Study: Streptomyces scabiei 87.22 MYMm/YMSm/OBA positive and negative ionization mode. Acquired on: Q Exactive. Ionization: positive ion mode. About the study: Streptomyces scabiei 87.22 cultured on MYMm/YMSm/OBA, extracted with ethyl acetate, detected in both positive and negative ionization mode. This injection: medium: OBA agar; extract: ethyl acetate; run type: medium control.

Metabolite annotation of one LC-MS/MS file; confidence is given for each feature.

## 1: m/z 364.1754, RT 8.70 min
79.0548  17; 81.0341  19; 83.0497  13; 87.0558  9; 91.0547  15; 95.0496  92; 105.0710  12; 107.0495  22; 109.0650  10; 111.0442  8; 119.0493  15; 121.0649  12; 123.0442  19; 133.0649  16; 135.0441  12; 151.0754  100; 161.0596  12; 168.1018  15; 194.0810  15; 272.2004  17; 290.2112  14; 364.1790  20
Best ion formula, uncertain: C19H26NO6+.

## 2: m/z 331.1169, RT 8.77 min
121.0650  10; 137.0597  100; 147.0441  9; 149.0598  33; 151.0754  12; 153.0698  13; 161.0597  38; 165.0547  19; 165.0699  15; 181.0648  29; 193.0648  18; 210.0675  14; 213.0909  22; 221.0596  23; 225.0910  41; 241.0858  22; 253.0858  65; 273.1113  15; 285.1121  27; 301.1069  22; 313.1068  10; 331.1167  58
Assigned ions: 253.0858 C16H13O3+, 225.0910 C15H13O2+, 161.0597 C10H9O2+, 137.0597 C8H9O2+. C18H19O6+; most likely C18H18O6 as [M+H]+. No structure assigned.
Possible structures for C18H18O6 [M+H]+ (probability): Ficusal, COc1cc(C2Oc3c(OC)cc(C=O)cc3C2CO)ccc1O, p=0.18 | COc1cc(O)cc(C2Oc3c(OC)cc(C=O)cc3C2CO)c1, p=0.05 | 3,4-bis(4-hydroxy-3-methoxyphenyl)oxolan-2-one, COc1cc(C2COC(=O)C2c2ccc(O)c(OC)c2)ccc1O, p=0.05 | other, p=0.72

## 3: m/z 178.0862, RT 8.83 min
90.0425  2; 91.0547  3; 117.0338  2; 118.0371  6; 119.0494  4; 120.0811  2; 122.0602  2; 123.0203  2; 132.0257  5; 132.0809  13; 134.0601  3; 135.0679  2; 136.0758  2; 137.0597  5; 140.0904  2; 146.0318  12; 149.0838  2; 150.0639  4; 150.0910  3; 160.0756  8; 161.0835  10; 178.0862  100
Main product ions: 160.0756 C10H10NO+, 132.0809 C9H10N+. The ion is C10H12NO2+.

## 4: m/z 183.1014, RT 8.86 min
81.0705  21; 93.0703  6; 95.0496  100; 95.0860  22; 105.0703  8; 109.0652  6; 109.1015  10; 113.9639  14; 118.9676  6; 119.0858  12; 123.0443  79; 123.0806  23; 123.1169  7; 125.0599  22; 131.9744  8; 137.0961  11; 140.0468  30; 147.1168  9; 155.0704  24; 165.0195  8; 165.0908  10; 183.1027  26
Fragment formulas: 155.0704 C8H11O3+, 123.0443 C7H7O2+, 95.0496 C6H7O+. C10H15O3+; most likely C10H14O3 as [M+H]+. No structure assigned.
Possible structures for C10H14O3 [M+H]+ (probability): Ramulosin, CC1CC2CCCC(O)=C2C(=O)O1, p=0.10 | Xylariolide F, Cc1oc(=O)ccc1CCC(C)O, p=0.05 | other, p=0.85

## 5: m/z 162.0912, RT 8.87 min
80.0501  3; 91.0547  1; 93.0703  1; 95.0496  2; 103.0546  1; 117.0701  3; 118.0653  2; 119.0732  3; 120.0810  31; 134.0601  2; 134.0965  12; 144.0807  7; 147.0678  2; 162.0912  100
Main product ions: 144.0807 C10H10N+, 134.0965 C9H12N+, 120.0810 C8H10N+. The ion is C10H12NO+.

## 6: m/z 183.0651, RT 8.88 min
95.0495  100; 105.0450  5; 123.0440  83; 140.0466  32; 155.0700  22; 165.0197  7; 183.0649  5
Assigned ions: 155.0700 C8H11O3+, 123.0440 C7H7O2+, 95.0495 C6H7O+. Best ion formula, uncertain: C9H11O4+.

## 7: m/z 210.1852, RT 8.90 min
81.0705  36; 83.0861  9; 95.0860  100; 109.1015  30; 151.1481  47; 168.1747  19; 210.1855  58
Fragments: 151.1481 C11H19+, 95.0860 C7H11+. The ion is C13H24NO+.

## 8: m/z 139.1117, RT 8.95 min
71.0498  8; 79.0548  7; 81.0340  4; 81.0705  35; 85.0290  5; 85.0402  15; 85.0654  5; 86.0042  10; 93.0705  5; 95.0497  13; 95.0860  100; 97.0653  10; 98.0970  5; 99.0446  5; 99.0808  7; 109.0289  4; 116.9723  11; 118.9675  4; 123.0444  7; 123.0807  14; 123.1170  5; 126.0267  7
Fragments: 123.0807 C8H11O+, 95.0860 C7H11+, 81.0705 C6H9+. The ion is C9H15O+.

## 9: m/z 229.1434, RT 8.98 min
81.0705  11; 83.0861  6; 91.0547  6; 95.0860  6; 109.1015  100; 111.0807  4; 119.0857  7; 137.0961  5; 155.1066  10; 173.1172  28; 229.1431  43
Main product ions: 173.1172 C9H17O3+, 109.1015 C8H13+, 81.0705 C6H9+. C12H21O4+; most likely C12H20O4 as [M+H]+. No structure assigned.

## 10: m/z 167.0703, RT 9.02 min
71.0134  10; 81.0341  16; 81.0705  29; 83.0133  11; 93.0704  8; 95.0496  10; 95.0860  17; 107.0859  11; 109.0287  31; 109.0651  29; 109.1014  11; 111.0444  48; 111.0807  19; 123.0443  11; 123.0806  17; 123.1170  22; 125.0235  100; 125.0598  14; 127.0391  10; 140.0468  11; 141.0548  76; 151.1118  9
Fragment formulas: 141.0548 C7H9O3+, 125.0235 C6H5O3+. The ion is C9H11O3+.

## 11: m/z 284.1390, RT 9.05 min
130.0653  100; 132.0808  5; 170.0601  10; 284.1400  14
Assigned ions: 170.0601 C11H8NO+, 132.0808 C9H10N+, 130.0653 C9H8N+. Putatively cyclo(L-Trp-L-Pro) (C16H17N3O2, [M+H]+): N1C(=O)C2CCCN2C(=O)C1Cc1c[nH]c2ccccc12. Class: Organic acids and derivatives > Carboxylic acids and derivatives.

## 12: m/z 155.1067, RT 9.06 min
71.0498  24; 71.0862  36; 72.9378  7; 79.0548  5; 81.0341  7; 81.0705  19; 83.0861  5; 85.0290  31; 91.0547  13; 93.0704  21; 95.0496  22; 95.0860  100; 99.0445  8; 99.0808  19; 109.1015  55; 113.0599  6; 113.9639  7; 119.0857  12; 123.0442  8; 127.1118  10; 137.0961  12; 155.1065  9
Main product ions: 109.1015 C8H13+, 95.0860 C7H11+, 71.0862 C5H11+. C9H15O2+; most likely C9H14O2 as [M+H]+. No structure assigned.
Possible structures for C9H14O2 [M+H]+ (probability): 5-pent-1-enyloxolan-2-one, CCCC=CC1CCC(=O)O1, p=0.07 | 5-(3-methylbut-1-enyl)oxolan-2-one, CC(C)C=CC1CCC(=O)O1, p=0.04 | other, p=0.89

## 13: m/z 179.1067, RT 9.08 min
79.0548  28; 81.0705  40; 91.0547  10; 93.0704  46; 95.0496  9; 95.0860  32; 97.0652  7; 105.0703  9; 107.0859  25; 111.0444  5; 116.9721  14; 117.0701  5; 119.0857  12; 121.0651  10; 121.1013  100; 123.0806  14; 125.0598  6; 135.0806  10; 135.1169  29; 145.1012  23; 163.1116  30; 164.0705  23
Assigned ions: 121.1013 C9H13+, 93.0704 C7H9+. The ion is C11H15O2+.

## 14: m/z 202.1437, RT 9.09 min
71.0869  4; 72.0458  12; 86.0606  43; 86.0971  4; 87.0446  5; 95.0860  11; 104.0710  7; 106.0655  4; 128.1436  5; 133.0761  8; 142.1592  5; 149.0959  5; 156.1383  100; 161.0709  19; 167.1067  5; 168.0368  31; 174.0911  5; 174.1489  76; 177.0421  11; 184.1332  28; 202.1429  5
Assigned ions: 174.1489 C9H20NO2+, 156.1383 C9H18NO+. The ion is C10H20NO3+.

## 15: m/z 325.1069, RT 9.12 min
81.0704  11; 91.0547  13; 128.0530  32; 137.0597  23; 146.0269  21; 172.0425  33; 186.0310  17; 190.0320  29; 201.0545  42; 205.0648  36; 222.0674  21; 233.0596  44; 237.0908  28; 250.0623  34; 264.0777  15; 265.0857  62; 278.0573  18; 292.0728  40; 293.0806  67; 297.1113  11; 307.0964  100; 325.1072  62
Fragment formulas: 307.0964 C19H15O4+, 293.0806 C18H13O4+. The ion is C19H17O5+.

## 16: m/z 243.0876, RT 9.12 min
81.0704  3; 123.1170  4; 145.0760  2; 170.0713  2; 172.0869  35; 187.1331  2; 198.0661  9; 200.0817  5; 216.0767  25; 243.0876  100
Fragment formulas: 216.0767 C11H10N3O2+, 172.0869 C10H10N3+. lumichrome, C12H10N4O2, [M+H]+, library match (level 2). SMILES Cc1cc2nc3[nH]c(=O)[nH]c(=O)c3nc2cc1C. Compound class: Organoheterocyclic compounds > Pteridines and derivatives.

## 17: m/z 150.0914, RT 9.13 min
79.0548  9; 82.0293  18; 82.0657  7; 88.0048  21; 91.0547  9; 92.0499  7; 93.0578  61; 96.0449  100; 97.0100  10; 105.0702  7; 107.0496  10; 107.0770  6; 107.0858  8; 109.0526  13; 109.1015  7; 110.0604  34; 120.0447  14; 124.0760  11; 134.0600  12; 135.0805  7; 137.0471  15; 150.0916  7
Peaks explained: 110.0604 C6H8NO+, 96.0449 C5H6NO+. The ion is C9H12NO+.

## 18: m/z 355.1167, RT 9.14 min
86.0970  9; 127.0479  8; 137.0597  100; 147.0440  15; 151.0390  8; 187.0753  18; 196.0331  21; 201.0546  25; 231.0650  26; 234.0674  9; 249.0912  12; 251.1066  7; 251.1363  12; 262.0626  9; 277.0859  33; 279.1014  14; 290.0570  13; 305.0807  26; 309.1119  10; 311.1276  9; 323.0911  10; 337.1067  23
The ion is C20H19O6+.

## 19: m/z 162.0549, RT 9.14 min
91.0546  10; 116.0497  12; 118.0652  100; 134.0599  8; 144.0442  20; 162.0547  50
Fragments: 144.0442 C9H6NO+, 134.0599 C8H8NO+, 118.0652 C8H8N+, 116.0497 C8H6N+, 91.0546 C7H7+. Putatively Indole-3-carboxylic acid (C9H7NO2, [M+H]+): O=C(O)c1c[nH]c2ccccc12. Compound class: Organoheterocyclic compounds > Indoles and derivatives.

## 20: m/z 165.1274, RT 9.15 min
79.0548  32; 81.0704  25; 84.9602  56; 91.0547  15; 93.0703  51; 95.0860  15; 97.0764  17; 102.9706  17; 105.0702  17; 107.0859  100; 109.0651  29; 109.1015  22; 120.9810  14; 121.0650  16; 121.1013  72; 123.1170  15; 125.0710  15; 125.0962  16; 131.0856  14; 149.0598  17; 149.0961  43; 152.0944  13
Assigned ions: 121.1013 C9H13+, 107.0859 C8H11+. The ion is C11H17O+.
